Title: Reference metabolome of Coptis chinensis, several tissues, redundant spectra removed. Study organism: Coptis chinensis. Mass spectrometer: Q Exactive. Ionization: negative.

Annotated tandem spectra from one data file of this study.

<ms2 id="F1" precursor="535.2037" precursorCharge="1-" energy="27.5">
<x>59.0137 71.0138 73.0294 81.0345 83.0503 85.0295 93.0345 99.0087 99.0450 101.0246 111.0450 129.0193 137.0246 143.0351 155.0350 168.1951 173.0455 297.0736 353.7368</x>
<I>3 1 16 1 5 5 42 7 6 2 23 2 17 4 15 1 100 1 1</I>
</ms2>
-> The ion is best explained as C23H35O14-.
Peak assignments: 73.0294 C3H5O2-; 83.0503 C5H7O-; 85.0295 C4H5O2-; 93.0345 C6H5O-; 99.0087 C4H3O3-; 99.0450 C5H7O2-; 111.0450 C6H7O2-; 137.0246 C7H5O3-; 155.0350 C7H7O4-; 173.0455 C7H9O5-

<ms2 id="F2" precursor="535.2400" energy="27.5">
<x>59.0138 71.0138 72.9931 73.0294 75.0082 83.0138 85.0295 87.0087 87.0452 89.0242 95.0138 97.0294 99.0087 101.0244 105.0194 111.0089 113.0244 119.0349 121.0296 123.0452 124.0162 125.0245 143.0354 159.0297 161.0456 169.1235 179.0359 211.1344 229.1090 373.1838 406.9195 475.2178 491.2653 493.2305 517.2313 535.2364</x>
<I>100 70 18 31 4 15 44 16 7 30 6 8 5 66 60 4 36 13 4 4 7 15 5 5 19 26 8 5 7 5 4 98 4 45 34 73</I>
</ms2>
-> No annotation.

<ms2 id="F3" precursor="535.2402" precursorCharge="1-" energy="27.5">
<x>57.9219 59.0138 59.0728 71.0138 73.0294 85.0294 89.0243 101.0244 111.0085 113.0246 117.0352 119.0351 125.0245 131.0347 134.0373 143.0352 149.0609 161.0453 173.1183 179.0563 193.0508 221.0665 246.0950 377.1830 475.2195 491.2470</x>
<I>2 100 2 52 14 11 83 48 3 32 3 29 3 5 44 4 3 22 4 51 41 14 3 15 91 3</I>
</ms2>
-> Composition C24H39O13-; not identified further.
Peak assignments: 59.0138 C2H3O2-; 71.0138 C3H3O2-; 73.0294 C3H5O2-; 85.0294 C4H5O2-; 89.0243 C3H5O3-; 101.0244 C4H5O3-; 113.0246 C5H5O3-; 119.0351 C4H7O4-; 131.0347 C5H7O4-; 134.0373 C8H6O2-•; 143.0352 C6H7O4-; 161.0453 C6H9O5-; 173.1183 C9H17O3-; 179.0563 C6H11O6-; 193.0508 C10H9O4-; 221.0665 C8H13O7-; 377.1830 C17H29O9-; 475.2195 C22H35O11- (loss of C2H4O2)

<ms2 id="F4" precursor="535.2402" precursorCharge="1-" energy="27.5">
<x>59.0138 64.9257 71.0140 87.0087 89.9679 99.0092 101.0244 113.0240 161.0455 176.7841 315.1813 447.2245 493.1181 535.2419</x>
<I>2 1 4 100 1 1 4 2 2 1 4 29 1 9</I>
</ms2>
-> Composition C24H39O13-; not identified further.
Peak assignments: 87.0087 C3H3O3-; 101.0244 C4H5O3-; 447.2245 C21H35O10- (loss of C3H4O3); 535.2419 precursor

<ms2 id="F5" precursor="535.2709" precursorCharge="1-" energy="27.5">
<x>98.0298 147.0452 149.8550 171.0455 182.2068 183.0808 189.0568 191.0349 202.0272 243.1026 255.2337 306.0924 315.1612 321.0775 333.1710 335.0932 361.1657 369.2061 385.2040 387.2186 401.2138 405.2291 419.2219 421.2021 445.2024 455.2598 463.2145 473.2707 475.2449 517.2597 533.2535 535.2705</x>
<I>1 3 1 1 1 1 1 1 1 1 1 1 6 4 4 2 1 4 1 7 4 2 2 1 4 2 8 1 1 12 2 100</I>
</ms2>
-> Best ion formula, uncertain: C32H39O7-.
Peak assignments: 147.0452 C9H7O2-; 171.0455 C11H7O2-; 183.0808 C13H11O-; 189.0568 C11H9O3-; 191.0349 C10H7O4-; 243.1026 C15H15O3-; 255.2337 C16H31O2-; 315.1612 C19H23O4-; 321.0775 C19H13O5-; 333.1710 C19H25O5-; 335.0932 C20H15O5-; 361.1657 C20H25O6-; 369.2061 C23H29O4-; 385.2040 C23H29O5-; 387.2186 C23H31O5-; 401.2138 C27H29O3-; 405.2291 C23H33O6-; 419.2219 C27H31O4-; 421.2021 C26H29O5-; 445.2024 C28H29O5- (loss of C4H10O2); 455.2598 C31H35O3- (loss of CH4O4); 463.2145 C28H31O6- (loss of C4H8O); 473.2707 C31H37O4- (loss of CH2O3); 517.2597 C32H37O6- (loss of H2O); 535.2705 precursor

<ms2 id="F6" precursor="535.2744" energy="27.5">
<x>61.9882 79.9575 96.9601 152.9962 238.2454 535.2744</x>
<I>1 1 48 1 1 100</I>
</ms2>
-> Unknown.

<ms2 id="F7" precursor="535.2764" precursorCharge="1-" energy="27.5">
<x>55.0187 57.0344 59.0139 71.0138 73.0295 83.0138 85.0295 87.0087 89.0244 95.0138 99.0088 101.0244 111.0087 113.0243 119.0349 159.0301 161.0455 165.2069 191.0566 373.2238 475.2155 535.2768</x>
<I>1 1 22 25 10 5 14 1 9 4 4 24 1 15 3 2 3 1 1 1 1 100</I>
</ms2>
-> Composition C25H43O12-; not identified further.
Peak assignments: 55.0187 C3H3O-; 59.0139 C2H3O2-; 71.0138 C3H3O2-; 73.0295 C3H5O2-; 83.0138 C4H3O2-; 85.0295 C4H5O2-; 89.0244 C3H5O3-; 95.0138 C5H3O2-; 99.0088 C4H3O3-; 101.0244 C4H5O3-; 113.0243 C5H5O3-; 119.0349 C4H7O4-; 159.0301 C6H7O5-; 161.0455 C6H9O5-; 191.0566 C7H11O6-; 373.2238 C19H33O7-; 535.2768 precursor

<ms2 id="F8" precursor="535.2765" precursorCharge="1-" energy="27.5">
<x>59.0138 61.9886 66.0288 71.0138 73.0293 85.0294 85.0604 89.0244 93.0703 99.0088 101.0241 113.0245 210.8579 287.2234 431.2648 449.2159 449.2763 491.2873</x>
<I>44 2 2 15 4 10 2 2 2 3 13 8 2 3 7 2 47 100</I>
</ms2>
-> Composition C25H43O12-; not identified further. Likely class: Fatty Acyls.
Peak assignments: 59.0138 C2H3O2-; 71.0138 C3H3O2-; 85.0294 C4H5O2-; 101.0241 C4H5O3-; 113.0245 C5H5O3-; 431.2648 C22H39O8-; 449.2763 C22H41O9- (loss of C3H2O3); 491.2873 C24H43O10- (loss of CO2)

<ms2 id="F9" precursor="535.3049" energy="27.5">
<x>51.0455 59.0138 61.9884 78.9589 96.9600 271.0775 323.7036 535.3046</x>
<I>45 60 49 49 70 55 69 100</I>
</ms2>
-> No confident match or formula.

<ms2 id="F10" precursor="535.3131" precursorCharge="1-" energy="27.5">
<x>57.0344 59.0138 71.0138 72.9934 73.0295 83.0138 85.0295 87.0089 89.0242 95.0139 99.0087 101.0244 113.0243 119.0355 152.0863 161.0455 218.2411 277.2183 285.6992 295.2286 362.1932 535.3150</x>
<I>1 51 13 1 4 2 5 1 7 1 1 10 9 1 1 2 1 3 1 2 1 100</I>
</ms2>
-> C26H47O11-; most likely C26H48O11 as [M-H]-. No structure assigned.
Peak assignments: 59.0138 C2H3O2-; 71.0138 C3H3O2-; 73.0295 C3H5O2-; 85.0295 C4H5O2-; 89.0242 C3H5O3-; 101.0244 C4H5O3-; 113.0243 C5H5O3-; 277.2183 C18H29O2-; 535.3150 precursor

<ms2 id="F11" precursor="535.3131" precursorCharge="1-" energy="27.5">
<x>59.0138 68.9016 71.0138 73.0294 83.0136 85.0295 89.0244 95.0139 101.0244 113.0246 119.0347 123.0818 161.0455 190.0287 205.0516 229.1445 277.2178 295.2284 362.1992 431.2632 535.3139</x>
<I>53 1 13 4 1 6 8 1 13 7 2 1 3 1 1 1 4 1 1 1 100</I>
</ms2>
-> C26H47O11-; most likely C26H48O11 as [M-H]-. No structure assigned.
Peak assignments: 59.0138 C2H3O2-; 71.0138 C3H3O2-; 73.0294 C3H5O2-; 85.0295 C4H5O2-; 89.0244 C3H5O3-; 101.0244 C4H5O3-; 113.0246 C5H5O3-; 161.0455 C6H9O5-; 277.2178 C18H29O2-; 535.3139 precursor

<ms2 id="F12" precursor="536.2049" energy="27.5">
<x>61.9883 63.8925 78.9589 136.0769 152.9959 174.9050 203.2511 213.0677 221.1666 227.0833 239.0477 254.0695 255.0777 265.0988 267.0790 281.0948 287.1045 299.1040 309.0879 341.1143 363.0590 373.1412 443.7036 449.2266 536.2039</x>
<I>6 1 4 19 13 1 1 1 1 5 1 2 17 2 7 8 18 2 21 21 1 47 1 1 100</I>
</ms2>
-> Unassigned.

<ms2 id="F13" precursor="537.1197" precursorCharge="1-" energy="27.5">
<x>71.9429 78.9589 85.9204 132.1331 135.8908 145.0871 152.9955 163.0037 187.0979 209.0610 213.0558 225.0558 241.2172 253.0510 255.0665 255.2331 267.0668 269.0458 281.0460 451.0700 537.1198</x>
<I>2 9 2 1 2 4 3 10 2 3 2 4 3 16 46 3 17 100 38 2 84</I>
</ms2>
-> Composition C31H21O9-; not identified further.
Peak assignments: 253.0510 C15H9O4-; 255.0665 C15H11O4-; 267.0668 C16H11O4-; 269.0458 C15H9O5-; 281.0460 C16H9O5-; 537.1198 precursor

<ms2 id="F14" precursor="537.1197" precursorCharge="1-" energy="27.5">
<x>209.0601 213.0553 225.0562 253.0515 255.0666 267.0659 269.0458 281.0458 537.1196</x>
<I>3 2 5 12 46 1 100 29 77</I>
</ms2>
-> Composition C31H21O9-; not identified further.
Peak assignments: 225.0562 C14H9O3-; 253.0515 C15H9O4-; 255.0666 C15H11O4-; 269.0458 C15H9O5-; 281.0458 C16H9O5-; 537.1196 precursor

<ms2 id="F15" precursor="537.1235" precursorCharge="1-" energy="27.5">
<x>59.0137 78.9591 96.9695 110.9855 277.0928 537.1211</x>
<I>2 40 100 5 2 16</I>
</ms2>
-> Precursor ion composition C17H30O17P-; no structure assigned.
Peak assignments: 78.9591 O3P-; 96.9695 H2O4P-; 110.9855 CH4O4P-; 537.1211 precursor

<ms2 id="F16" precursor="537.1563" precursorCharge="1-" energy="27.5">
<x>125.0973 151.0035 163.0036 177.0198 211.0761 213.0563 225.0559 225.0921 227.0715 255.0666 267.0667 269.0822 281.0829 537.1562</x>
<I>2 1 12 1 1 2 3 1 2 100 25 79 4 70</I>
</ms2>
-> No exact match. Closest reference: 1-[3-[(2,3-dihydroxyphenyl)methyl]-2,4-dihydroxy-6-methoxyphenyl]-3-phenylprop-2-en-1-one, COc1cc(O)c(Cc2cccc(O)c2O)c(O)c1C(=O)C=Cc1ccccc1 ([M-H]- 391.1187), shifted by +146.0368 (+C9H6O2). (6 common, 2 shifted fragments) So [M-H]- of C32H26O8. The scaffold is a hypothesis.
Peak assignments: 177.0198 C9H5O4-; 225.0559 C14H9O3-; 225.0921 C15H13O2-; 227.0715 C14H11O3-; 255.0666 C15H11O4-; 267.0667 C16H11O4-; 269.0822 C16H13O4-; 281.0829 C17H13O4-; 537.1562 precursor

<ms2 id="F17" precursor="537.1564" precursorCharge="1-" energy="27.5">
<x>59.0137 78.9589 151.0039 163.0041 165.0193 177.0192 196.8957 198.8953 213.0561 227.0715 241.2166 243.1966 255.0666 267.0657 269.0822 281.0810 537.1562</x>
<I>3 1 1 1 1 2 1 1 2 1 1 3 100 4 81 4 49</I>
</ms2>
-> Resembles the [M-H]- spectrum of 1-[3-[(2,3-dihydroxyphenyl)methyl]-2,4-dihydroxy-6-methoxyphenyl]-3-phenylprop-2-en-1-one (COc1cc(O)c(Cc2cccc(O)c2O)c(O)c1C(=O)C=Cc1ccccc1, m/z 391.1187); the precursor differs by +C9H6O2. 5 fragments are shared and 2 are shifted. Formula C32H26O8, [M-H]-. Treat the relationship as a lead only.
Peak assignments: 165.0193 C8H5O4-; 177.0192 C9H5O4-; 227.0715 C14H11O3-; 255.0666 C15H11O4-; 267.0657 C16H11O4-; 269.0822 C16H13O4-; 281.0810 C17H13O4-; 537.1562 precursor

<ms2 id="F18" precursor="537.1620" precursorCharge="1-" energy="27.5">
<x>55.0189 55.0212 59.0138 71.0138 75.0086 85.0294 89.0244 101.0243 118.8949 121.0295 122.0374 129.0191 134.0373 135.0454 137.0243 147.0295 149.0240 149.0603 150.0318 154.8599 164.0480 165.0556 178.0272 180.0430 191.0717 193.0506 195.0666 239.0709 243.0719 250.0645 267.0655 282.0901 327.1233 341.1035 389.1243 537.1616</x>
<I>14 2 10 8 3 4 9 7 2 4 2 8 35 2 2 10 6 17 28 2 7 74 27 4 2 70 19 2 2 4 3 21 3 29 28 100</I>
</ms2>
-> C25H29O13-; most likely C25H30O13 as [M-H]-. No structure assigned. Likely class: Lignan glycosides.
Peak assignments: 55.0189 C3H3O-; 59.0138 C2H3O2-; 71.0138 C3H3O2-; 75.0086 C2H3O3-; 85.0294 C4H5O2-; 89.0244 C3H5O3-; 101.0243 C4H5O3-; 121.0295 C7H5O2-; 129.0191 C5H5O4-; 134.0373 C8H6O2-•; 147.0295 C5H7O5-; 149.0240 C8H5O3-; 149.0603 C9H9O2-; 150.0318 C8H6O3-•; 165.0556 C9H9O3-; 178.0272 C9H6O4-•; 193.0506 C10H9O4-; 195.0666 C10H11O4-; 282.0901 C17H14O4-•; 327.1233 C19H19O5-; 341.1035 C19H17O6-; 389.1243 C20H21O8-; 537.1616 precursor
